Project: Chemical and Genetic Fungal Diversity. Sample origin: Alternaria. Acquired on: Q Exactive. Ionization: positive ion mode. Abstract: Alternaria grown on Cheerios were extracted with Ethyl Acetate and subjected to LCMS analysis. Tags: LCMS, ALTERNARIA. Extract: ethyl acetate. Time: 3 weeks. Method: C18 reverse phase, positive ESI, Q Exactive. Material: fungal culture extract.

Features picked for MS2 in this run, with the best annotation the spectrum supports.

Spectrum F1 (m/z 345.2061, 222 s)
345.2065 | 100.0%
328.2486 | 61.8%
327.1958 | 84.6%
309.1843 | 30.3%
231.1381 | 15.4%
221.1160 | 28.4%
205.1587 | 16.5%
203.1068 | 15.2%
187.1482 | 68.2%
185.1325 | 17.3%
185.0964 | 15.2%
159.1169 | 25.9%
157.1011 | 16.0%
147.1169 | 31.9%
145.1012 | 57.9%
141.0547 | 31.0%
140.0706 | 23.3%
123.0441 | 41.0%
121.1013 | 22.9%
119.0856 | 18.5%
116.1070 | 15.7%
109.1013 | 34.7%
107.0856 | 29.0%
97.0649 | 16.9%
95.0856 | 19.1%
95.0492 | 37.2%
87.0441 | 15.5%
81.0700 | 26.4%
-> Composition C21H29O4+; not identified further.
Peaks: 81.0700 C6H9+; 87.0441 C4H7O2+; 95.0492 C6H7O+; 95.0856 C7H11+; 97.0649 C6H9O+; 107.0856 C8H11+; 109.1013 C8H13+; 119.0856 C9H11+; 123.0441 C7H7O2+; 141.0547 C7H9O3+; 145.1012 C11H13+; 147.1169 C11H15+ (C10H14O4 lost); 157.1011 C12H13+ (C9H16O4 lost); 159.1169 C12H15+ (C9H14O4 lost); 185.0964 C13H13O+ (C8H16O3 lost); 185.1325 C14H17+ (C7H12O4 lost); 187.1482 C14H19+ (C7H10O4 lost); 203.1068 C13H15O2+ (C8H14O2 lost); 205.1587 C14H21O+ (C7H8O3 lost); 231.1381 C15H19O2+ (C6H10O2 lost); 309.1843 C21H25O2+ (2 H2O lost); 327.1958 C21H27O3+ (H2O lost); 345.2065 C21H29O4+ precursor

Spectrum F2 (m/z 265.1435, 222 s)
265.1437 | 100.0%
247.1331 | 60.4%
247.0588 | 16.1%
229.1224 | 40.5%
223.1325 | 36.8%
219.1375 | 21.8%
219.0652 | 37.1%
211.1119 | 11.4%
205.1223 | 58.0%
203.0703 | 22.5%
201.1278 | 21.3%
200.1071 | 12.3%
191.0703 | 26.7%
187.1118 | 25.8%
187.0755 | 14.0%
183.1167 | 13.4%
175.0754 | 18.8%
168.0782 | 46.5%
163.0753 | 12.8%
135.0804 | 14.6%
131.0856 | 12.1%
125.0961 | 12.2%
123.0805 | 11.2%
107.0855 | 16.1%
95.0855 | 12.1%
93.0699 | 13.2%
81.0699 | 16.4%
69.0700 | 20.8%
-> Composition C15H21O4+; not identified further.
Peaks: 69.0700 C5H9+ (C10H12O4 lost); 81.0699 C6H9+ (C9H12O4 lost); 93.0699 C7H9+ (C8H12O4 lost); 95.0855 C7H11+ (C8H10O4 lost); 107.0855 C8H11+ (C7H10O4 lost); 123.0805 C8H11O+ (C7H10O3 lost); 125.0961 C8H13O+ (C7H8O3 lost); 131.0856 C10H11+ (C5H10O4 lost); 135.0804 C9H11O+ (C6H10O3 lost); 163.0753 C10H11O2+ (C5H10O2 lost); 168.0782 C9H12O3+•; 175.0754 C11H11O2+ (C4H10O2 lost); 183.1167 C14H15+ (CH6O4 lost); 187.0755 C12H11O2+ (C3H10O2 lost); 187.1118 C13H15O+ (C2H6O3 lost); 191.0703 C11H11O3+ (C4H10O lost); 201.1278 C14H17O+ (CH2O2 + H2O lost); 203.0703 C12H11O3+ (C3H10O lost); 205.1223 C13H17O2+ (C2H4O2 lost); 211.1119 C15H15O+ (3 H2O lost); 219.1375 C14H19O2+ (CH2O2 lost); 223.1325 C13H19O3+ (C2H2O lost); 229.1224 C15H17O2+ (2 H2O lost); 247.1331 C15H19O3+ (H2O lost); 265.1437 C15H21O4+ precursor

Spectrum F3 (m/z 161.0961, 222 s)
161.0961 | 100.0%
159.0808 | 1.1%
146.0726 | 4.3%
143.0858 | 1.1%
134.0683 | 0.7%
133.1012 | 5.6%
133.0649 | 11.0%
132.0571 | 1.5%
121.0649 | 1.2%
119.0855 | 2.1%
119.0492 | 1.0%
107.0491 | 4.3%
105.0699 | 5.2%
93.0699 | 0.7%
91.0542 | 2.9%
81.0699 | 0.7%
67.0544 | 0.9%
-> Composition C11H13O+; not identified further.
Peaks: 67.0544 C5H7+ (C6H6O lost); 81.0699 C6H9+ (C5H4O lost); 91.0542 C7H7+ (C4H6O lost); 93.0699 C7H9+ (C4H4O lost); 105.0699 C8H9+ (C3H4O lost); 107.0491 C7H7O+ (C4H6 lost); 119.0492 C8H7O+ (C3H6 lost); 119.0855 C9H11+ (C2H2O lost); 121.0649 C8H9O+ (C3H4 lost); 132.0571 C9H8O+•; 133.0649 C9H9O+ (C2H4 lost); 133.1012 C10H13+ (CO lost); 143.0858 C11H11+ (H2O lost); 146.0726 C10H10O+•; 161.0961 C11H13O+ precursor

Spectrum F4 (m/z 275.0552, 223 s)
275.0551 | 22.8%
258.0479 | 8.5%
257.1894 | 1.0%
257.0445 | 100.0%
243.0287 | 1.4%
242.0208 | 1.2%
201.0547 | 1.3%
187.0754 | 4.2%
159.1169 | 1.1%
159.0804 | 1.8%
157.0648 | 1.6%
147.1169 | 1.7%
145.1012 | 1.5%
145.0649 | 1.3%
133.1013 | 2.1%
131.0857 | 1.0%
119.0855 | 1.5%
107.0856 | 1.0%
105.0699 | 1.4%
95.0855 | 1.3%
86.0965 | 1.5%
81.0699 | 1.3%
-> Tentative composition C14H11O6+.
Peaks: 187.0754 C12H11O2+ (C2O4 lost); 257.0445 C14H9O5+ (H2O lost); 275.0551 C14H11O6+ precursor

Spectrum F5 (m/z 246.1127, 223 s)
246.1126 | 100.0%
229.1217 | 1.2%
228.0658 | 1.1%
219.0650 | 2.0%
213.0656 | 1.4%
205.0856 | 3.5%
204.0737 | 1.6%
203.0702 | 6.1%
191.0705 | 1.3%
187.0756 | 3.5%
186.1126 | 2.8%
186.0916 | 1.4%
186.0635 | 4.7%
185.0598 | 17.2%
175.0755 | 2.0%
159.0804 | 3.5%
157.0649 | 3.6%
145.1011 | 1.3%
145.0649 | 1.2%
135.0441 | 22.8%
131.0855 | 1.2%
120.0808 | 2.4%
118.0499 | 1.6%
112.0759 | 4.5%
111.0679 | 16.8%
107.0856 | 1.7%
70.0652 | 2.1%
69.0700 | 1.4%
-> Composition C14H16NO3+; not identified further.
Peaks: 69.0700 C5H9+ (C9H7NO3 lost); 70.0652 C4H8N+ (C10H8O3 lost); 107.0856 C8H11+ (C6H5NO3 lost); 112.0759 C6H10NO+ (C8H6O2 lost); 118.0499 C4H8NO3+ (C10H8 lost); 120.0808 C8H10N+ (C6H6O3 lost); 131.0855 C10H11+ (C4H5NO3 lost); 135.0441 C8H7O2+ (C6H9NO lost); 145.0649 C10H9O+ (C4H7NO2 lost); 145.1011 C11H13+ (C3H3NO3 lost); 157.0649 C11H9O+ (C3H7NO2 lost); 159.0804 C11H11O+ (C3H5NO2 lost); 175.0755 C11H11O2+ (C3H5NO lost); 185.0598 C12H9O2+ (C2H7NO lost); 186.0916 C12H12NO+ (C2H4O2 lost); 187.0756 C12H11O2+ (C2H5NO lost); 191.0705 C11H11O3+ (C3H5N lost); 203.0702 C12H11O3+ (C2H5N lost); 205.0856 C12H13O3+ (C2H3N lost); 246.1126 C14H16NO3+ precursor

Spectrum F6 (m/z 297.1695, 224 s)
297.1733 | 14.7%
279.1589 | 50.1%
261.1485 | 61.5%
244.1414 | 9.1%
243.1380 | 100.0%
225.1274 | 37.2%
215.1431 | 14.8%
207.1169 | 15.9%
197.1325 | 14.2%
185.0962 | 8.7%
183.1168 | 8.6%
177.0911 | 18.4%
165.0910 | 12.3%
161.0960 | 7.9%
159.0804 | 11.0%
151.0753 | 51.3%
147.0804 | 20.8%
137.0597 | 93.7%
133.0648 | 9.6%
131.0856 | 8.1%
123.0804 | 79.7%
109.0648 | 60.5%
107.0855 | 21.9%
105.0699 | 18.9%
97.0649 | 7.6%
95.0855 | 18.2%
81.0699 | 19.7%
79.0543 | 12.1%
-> Composition C16H25O5+; not identified further.
Peaks: 79.0543 C6H7+; 81.0699 C6H9+; 95.0855 C7H11+; 97.0649 C6H9O+; 105.0699 C8H9+ (C8H16O5 lost); 107.0855 C8H11+ (C8H14O5 lost); 109.0648 C7H9O+ (C9H16O4 lost); 123.0804 C8H11O+ (C8H14O4 lost); 131.0856 C10H11+ (C6H14O5 lost); 133.0648 C9H9O+ (C7H16O4 lost); 137.0597 C8H9O2+ (C8H16O3 lost); 147.0804 C10H11O+ (C6H14O4 lost); 151.0753 C9H11O2+ (C7H14O3 lost); 159.0804 C11H11O+ (C5H14O4 lost); 161.0960 C11H13O+ (C5H12O4 lost); 165.0910 C10H13O2+ (C6H12O3 lost); 177.0911 C11H13O2+ (C5H12O3 lost); 183.1168 C14H15+ (C2H10O5 lost); 185.0962 C13H13O+ (C3H12O4 lost); 197.1325 C15H17+ (CH8O5 lost); 207.1169 C16H15+ (H10O5 lost); 215.1431 C15H19O+ (CH6O4 lost); 225.1274 C16H17O+ (H8O4 lost); 243.1380 C16H19O2+ (3 H2O lost); 261.1485 C16H21O3+ (2 H2O lost); 279.1589 C16H23O4+ (H2O lost)

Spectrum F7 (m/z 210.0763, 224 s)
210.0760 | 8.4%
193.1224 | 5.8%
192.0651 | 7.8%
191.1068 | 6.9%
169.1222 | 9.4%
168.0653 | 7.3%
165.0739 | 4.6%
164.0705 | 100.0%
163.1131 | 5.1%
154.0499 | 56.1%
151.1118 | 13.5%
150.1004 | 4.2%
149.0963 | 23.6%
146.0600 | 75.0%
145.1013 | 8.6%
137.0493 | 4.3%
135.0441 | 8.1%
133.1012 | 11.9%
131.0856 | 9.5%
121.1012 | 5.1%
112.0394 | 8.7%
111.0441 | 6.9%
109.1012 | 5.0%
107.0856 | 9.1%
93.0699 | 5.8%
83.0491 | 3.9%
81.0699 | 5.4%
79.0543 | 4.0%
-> Ion C10H12NO4+, likely [M+H]+ of C10H11NO4; structure open.
Peaks: 79.0543 C6H7+ (C4H5NO4 lost); 81.0699 C6H9+ (C4H3NO4 lost); 93.0699 C7H9+ (C3H3NO4 lost); 107.0856 C8H11+ (C2HNO4 lost); 111.0441 C6H7O2+ (C4H5NO2 lost); 112.0394 C5H6NO2+ (C5H6O2 lost); 135.0441 C8H7O2+ (C2H5NO2 lost); 146.0600 C9H8NO+ (CH2O2 + H2O lost); 154.0499 C7H8NO3+ (C3H4O lost); 164.0705 C9H10NO2+ (CH2O2 lost); 168.0653 C8H10NO3+ (C2H2O lost); 192.0651 C10H10NO3+ (H2O lost); 210.0760 C10H12NO4+ precursor

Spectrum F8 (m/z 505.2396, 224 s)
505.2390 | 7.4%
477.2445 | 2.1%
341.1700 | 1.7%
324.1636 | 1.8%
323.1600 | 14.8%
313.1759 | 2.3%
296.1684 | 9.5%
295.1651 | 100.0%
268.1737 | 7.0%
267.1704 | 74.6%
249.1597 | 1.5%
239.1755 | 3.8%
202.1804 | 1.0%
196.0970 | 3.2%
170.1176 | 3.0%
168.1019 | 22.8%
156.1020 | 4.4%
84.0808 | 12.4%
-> No annotation.

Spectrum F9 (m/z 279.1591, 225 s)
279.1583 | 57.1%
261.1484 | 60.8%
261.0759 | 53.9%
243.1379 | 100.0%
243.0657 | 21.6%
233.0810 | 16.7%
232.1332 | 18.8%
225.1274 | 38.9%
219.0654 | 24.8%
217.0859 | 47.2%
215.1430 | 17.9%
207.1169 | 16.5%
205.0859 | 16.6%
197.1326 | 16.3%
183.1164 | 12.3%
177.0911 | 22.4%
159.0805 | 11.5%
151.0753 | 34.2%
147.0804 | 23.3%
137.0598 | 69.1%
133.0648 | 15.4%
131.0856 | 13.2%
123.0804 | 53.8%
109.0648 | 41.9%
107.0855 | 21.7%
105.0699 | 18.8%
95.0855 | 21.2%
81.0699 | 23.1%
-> Composition C16H23O4+; not identified further.
Peaks: 81.0699 C6H9+ (C10H14O4 lost); 95.0855 C7H11+ (C9H12O4 lost); 105.0699 C8H9+ (C8H14O4 lost); 107.0855 C8H11+ (C8H12O4 lost); 109.0648 C7H9O+ (C9H14O3 lost); 123.0804 C8H11O+ (C8H12O3 lost); 131.0856 C10H11+ (C6H12O4 lost); 133.0648 C9H9O+ (C7H14O3 lost); 137.0598 C8H9O2+ (C8H14O2 lost); 147.0804 C10H11O+ (C6H12O3 lost); 151.0753 C9H11O2+ (C7H12O2 lost); 159.0805 C11H11O+ (C5H12O3 lost); 177.0911 C11H13O2+ (C5H10O2 lost); 183.1164 C14H15+ (C2H8O4 lost); 197.1326 C15H17+ (CH6O4 lost); 205.0859 C12H13O3+ (C4H10O lost); 207.1169 C16H15+ (H8O4 lost); 215.1430 C15H19O+ (CH2O2 + H2O lost); 217.0859 C13H13O3+ (C3H10O lost); 225.1274 C16H17O+ (3 H2O lost); 243.1379 C16H19O2+ (2 H2O lost); 261.1484 C16H21O3+ (H2O lost); 279.1583 C16H23O4+ precursor

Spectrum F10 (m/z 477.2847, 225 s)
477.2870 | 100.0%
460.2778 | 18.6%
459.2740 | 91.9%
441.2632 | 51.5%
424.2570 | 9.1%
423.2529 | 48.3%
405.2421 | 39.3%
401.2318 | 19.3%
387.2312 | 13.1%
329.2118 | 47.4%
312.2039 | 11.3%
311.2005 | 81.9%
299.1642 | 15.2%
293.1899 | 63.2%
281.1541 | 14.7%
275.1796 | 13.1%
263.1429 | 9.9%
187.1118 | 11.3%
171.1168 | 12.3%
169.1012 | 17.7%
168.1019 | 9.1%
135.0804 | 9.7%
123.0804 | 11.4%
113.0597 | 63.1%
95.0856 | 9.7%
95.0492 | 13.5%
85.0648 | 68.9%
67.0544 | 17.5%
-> Composition C27H41O7+; not identified further.
Peaks: 67.0544 C5H7+; 85.0648 C5H9O+; 95.0492 C6H7O+; 95.0856 C7H11+; 113.0597 C6H9O2+; 123.0804 C8H11O+; 135.0804 C9H11O+; 169.1012 C13H13+; 171.1168 C13H15+; 187.1118 C13H15O+; 299.1642 C19H23O3+ (C8H18O4 lost); 311.2005 C21H27O2+ (C6H14O5 lost); 329.2118 C21H29O3+ (C6H12O4 lost); 387.2312 C27H31O2+ (H10O5 lost); 401.2318 C24H33O5+ (C3H8O2 lost); 405.2421 C27H33O3+ (H8O4 lost); 423.2529 C27H35O4+ (3 H2O lost); 441.2632 C27H37O5+ (2 H2O lost); 459.2740 C27H39O6+ (H2O lost); 477.2870 C27H41O7+ precursor

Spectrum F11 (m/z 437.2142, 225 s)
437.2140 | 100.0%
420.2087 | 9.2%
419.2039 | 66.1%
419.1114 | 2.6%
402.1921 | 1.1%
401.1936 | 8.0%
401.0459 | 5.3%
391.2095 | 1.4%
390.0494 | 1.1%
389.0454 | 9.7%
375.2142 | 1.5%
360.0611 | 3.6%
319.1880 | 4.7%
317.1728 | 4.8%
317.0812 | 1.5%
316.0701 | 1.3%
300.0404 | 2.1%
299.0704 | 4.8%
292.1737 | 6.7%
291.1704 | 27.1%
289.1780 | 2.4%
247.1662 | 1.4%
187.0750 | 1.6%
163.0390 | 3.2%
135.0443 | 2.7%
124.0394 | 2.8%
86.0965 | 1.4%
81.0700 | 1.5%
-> Ion C21H34NaO8+, likely [M+Na]+ of C21H34O8; structure open.
Peaks: 135.0443 C8H7O2+; 163.0390 C9H7O3+; 317.1728 C17H26NaO4+ (C4H8O4 lost); 319.1880 C17H28NaO4+ (C4H6O4 lost); 419.2039 C21H32NaO7+ (H2O lost); 437.2140 C21H34NaO8+ precursor

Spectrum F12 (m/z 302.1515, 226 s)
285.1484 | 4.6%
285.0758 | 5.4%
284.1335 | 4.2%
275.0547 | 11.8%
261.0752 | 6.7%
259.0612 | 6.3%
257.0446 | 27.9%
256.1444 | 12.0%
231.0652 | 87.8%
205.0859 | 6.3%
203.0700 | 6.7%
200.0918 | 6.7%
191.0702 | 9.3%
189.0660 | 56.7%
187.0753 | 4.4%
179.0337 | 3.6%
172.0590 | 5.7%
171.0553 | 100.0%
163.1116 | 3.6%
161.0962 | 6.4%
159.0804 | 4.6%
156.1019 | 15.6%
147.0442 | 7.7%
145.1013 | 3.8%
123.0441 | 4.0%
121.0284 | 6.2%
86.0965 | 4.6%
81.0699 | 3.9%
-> Ion C16H20N3O3+, likely [M+H]+ of C16H19N3O3; structure open.
Peaks: 86.0965 C5H12N+; 121.0284 C7H5O2+ (C9H15N3O lost); 147.0442 C9H7O2+ (C7H13N3O lost); 156.1019 C8H14NO2+ (C8H6N2O lost); 159.0804 C11H11O+ (C5H9N3O2 lost); 161.0962 C11H13O+ (C5H7N3O2 lost); 171.0553 C10H7N2O+ (C6H13NO2 lost); 187.0753 C12H11O2+ (C4H9N3O lost); 189.0660 C10H9N2O2+ (C6H11NO lost); 203.0700 C12H11O3+ (C4H9N3 lost); 205.0859 C12H13O3+ (C4H7N3 lost); 256.1444 C15H18N3O+ (CH2O2 lost)

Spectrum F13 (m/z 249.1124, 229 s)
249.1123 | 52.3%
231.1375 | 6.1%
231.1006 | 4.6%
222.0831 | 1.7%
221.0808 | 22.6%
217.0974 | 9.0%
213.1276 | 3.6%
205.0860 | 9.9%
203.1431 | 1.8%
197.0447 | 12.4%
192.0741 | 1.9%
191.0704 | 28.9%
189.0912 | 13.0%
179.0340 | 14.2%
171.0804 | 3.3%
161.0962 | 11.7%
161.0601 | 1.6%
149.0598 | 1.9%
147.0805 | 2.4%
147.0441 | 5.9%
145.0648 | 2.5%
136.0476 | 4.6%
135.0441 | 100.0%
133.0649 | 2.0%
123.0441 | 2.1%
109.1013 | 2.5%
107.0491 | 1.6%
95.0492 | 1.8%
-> Composition C14H17O4+; not identified further.
Peaks: 135.0441 C8H7O2+ (C6H10O2 lost); 147.0441 C9H7O2+ (C5H10O2 lost); 161.0962 C11H13O+ (C3H4O3 lost); 179.0340 C9H7O4+ (C5H10 lost); 189.0912 C12H13O2+ (C2H4O2 lost); 191.0704 C11H11O3+ (C3H6O lost); 205.0860 C12H13O3+ (C2H4O lost); 221.0808 C12H13O4+ (C2H4 lost); 249.1123 C14H17O4+ precursor

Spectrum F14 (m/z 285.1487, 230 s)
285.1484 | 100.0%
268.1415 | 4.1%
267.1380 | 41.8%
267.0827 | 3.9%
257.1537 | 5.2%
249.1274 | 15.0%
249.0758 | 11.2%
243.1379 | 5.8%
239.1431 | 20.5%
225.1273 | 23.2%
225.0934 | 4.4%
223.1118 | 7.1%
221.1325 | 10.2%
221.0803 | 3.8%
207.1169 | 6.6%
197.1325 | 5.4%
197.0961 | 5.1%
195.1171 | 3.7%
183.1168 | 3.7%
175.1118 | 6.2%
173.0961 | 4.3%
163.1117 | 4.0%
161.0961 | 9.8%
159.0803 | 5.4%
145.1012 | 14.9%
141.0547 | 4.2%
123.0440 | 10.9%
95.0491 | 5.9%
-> Composition C18H21O3+; not identified further.
Peaks: 95.0491 C6H7O+ (C12H14O2 lost); 123.0440 C7H7O2+ (C11H14O lost); 141.0547 C7H9O3+ (C11H12 lost); 145.1012 C11H13+ (C7H8O3 lost); 159.0803 C11H11O+ (C7H10O2 lost); 161.0961 C11H13O+ (C7H8O2 lost); 163.1117 C11H15O+ (C7H6O2 lost); 173.0961 C12H13O+ (C6H8O2 lost); 175.1118 C12H15O+ (C6H6O2 lost); 183.1168 C14H15+ (C4H6O3 lost); 195.1171 C15H15+ (C3H6O3 lost); 197.0961 C14H13O+ (C4H8O2 lost); 197.1325 C15H17+ (C3H4O3 lost); 207.1169 C16H15+ (C2H6O3 lost); 221.1325 C17H17+ (CH2O2 + H2O lost); 223.1118 C16H15O+ (C2H6O2 lost); 225.1273 C16H17O+ (C2H4O2 lost); 239.1431 C17H19O+ (CH2O2 lost); 243.1379 C16H19O2+ (C2H2O lost); 249.1274 C18H17O+ (2 H2O lost); 257.1537 C17H21O2+ (CO lost); 267.1380 C18H19O2+ (H2O lost); 285.1484 C18H21O3+ precursor

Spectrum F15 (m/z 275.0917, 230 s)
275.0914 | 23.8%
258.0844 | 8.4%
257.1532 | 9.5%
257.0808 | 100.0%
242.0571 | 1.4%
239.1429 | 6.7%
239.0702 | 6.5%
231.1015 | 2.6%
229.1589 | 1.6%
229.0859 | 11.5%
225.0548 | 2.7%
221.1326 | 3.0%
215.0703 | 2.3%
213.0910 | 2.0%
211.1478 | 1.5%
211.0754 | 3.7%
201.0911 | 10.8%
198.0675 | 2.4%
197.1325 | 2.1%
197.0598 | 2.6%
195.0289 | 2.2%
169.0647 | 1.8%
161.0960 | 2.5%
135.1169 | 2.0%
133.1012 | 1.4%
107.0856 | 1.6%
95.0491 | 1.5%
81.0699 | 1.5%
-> Composition C15H15O5+; not identified further.
Peaks: 201.0911 C13H13O2+ (C2H2O3 lost); 229.0859 C14H13O3+ (CH2O2 lost); 239.0702 C15H11O3+ (2 H2O lost); 257.0808 C15H13O4+ (H2O lost); 275.0914 C15H15O5+ precursor

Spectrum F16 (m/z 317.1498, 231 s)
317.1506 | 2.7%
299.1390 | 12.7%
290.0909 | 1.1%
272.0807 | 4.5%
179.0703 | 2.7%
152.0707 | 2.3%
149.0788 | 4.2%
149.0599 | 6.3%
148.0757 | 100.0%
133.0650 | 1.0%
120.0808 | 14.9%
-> Tentative composition C17H21N2O4+.
Peaks: 120.0808 C8H10N+ (C9H11NO4 lost); 148.0757 C9H10NO+ (C8H11NO3 lost); 149.0599 C9H9O2+ (C8H12N2O2 lost); 299.1390 C17H19N2O3+ (H2O lost); 317.1506 C17H21N2O4+ precursor

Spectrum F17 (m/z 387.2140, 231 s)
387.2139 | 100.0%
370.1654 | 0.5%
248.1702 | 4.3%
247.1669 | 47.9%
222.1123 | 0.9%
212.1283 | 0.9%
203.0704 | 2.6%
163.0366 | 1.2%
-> Ion C21H32NaO5+, likely [M+Na]+ of C21H32O5; structure open.
Ranked candidates for C21H32O5 [M+Na]+: Talarolutin B, CC1CC(=O)C2=C(O1)OC1(C)CCC3C(C)(C)C(O)CC(O)C3(C)C1C2, p=22%; Tricycloalternarene 6a, CC(CCC(O)C(C)(C)O)C1=CCC2(C)OC3=C(CC12)C(=O)CCC3O, p=11%; Tricycloalternarene E, CC(CO)CCCC(C)C1=CCC2(C)OC3=C(CC12O)C(=O)C(O)CC3, p=11%; Tricycloalternarene 6b, CC(CCC(O)C(C)(C)O)C1=CCC2(C)OC3=C(CC12)C(=O)C(O)CC3, p=8%; something else, p=48%
Peaks: 203.0704 C12H11O3+ (C9H21NaO2 lost); 247.1669 C14H24NaO2+ (C7H8O3 lost); 387.2139 C21H32NaO5+ precursor

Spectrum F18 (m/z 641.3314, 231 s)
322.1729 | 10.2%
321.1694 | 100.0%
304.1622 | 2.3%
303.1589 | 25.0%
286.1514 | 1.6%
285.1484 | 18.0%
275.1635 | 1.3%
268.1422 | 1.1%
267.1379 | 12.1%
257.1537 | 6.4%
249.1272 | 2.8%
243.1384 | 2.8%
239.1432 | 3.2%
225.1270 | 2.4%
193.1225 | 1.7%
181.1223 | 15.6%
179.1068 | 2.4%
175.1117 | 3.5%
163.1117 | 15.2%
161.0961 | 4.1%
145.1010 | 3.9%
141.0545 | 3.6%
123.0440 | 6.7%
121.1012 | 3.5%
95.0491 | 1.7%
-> Composition C36H49O10+; not identified further.
Peaks: 123.0440 C7H7O2+; 161.0961 C11H13O+; 163.1117 C11H15O+; 181.1223 C11H17O2+; 257.1537 C17H21O2+; 267.1379 C18H19O2+; 285.1484 C18H21O3+; 303.1589 C18H23O4+; 321.1694 C18H25O5+

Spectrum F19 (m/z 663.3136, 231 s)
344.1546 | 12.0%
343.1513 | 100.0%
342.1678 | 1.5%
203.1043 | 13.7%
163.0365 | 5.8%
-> Composition C36H48NaO10+; not identified further.
Peaks: 163.0365 C7H8NaO3+; 203.1043 C11H16NaO2+; 343.1513 C18H24NaO5+

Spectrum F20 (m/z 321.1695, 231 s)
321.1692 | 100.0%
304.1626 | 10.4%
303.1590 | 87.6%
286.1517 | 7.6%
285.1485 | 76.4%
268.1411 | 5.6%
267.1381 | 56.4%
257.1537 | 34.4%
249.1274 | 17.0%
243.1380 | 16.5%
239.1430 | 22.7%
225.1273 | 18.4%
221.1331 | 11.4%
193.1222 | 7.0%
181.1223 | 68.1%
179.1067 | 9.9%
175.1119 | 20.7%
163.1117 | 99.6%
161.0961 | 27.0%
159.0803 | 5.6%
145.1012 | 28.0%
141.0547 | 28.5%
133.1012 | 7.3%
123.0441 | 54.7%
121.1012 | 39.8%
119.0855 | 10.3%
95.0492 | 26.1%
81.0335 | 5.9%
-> Composition C18H25O5+; not identified further.
Peaks: 81.0335 C5H5O+; 95.0492 C6H7O+; 119.0855 C9H11+; 123.0441 C7H7O2+ (C11H18O3 lost); 133.1012 C10H13+ (C8H12O5 lost); 141.0547 C7H9O3+ (C11H16O2 lost); 145.1012 C11H13+ (C7H12O5 lost); 159.0803 C11H11O+ (C7H14O4 lost); 161.0961 C11H13O+ (C7H12O4 lost); 163.1117 C11H15O+ (C7H10O4 lost); 175.1119 C12H15O+ (C6H10O4 lost); 179.1067 C11H15O2+ (C7H10O3 lost); 181.1223 C11H17O2+ (C7H8O3 lost); 193.1222 C12H17O2+ (C6H8O3 lost); 221.1331 C17H17+ (CH8O5 lost); 225.1273 C16H17O+ (C2H8O4 lost); 239.1430 C17H19O+ (CH6O4 lost); 243.1380 C16H19O2+ (C2H6O3 lost); 249.1274 C18H17O+ (H8O4 lost); 257.1537 C17H21O2+ (CH2O2 + H2O lost); 267.1381 C18H19O2+ (3 H2O lost); 285.1485 C18H21O3+ (2 H2O lost); 303.1590 C18H23O4+ (H2O lost); 321.1692 C18H25O5+ precursor

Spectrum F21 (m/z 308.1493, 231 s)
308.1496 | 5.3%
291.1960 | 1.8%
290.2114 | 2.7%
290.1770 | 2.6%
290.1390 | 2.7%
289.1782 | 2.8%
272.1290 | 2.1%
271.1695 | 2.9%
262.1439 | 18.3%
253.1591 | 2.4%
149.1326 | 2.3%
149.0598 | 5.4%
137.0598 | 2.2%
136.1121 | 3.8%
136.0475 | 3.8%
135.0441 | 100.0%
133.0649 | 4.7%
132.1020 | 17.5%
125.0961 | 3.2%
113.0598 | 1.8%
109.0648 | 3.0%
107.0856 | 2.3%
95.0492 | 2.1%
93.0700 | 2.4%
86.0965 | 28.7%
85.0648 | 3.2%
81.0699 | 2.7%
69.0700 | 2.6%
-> Ion C16H22NO5+, likely [M+H]+ of C16H21NO5; structure open.
Peaks: 86.0965 C5H12N+; 132.1020 C6H14NO2+ (C10H8O3 lost); 133.0649 C9H9O+ (C7H13NO4 lost); 135.0441 C8H7O2+ (C8H15NO3 lost); 149.0598 C9H9O2+ (C7H13NO3 lost); 262.1439 C15H20NO3+ (CH2O2 lost); 308.1496 C16H22NO5+ precursor

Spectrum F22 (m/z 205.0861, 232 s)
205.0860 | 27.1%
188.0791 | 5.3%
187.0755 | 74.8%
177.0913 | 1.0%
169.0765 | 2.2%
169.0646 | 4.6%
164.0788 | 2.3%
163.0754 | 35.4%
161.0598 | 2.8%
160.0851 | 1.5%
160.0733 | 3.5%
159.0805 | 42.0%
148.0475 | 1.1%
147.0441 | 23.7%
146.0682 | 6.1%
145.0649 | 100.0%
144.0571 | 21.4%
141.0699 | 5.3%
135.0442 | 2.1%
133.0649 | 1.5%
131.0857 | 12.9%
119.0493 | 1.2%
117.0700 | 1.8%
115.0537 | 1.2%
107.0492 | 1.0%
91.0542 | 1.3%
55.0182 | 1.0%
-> Composition C12H13O3+; not identified further.
Peaks: 131.0857 C10H11+ (C2H2O3 lost); 141.0699 C11H9+ (CH2O2 + H2O lost); 144.0571 C10H8O+•; 145.0649 C10H9O+ (C2H4O2 lost); 147.0441 C9H7O2+ (C3H6O lost); 159.0805 C11H11O+ (CH2O2 lost); 163.0754 C10H11O2+ (C2H2O lost); 169.0646 C12H9O+ (2 H2O lost); 187.0755 C12H11O2+ (H2O lost); 205.0860 C12H13O3+ precursor
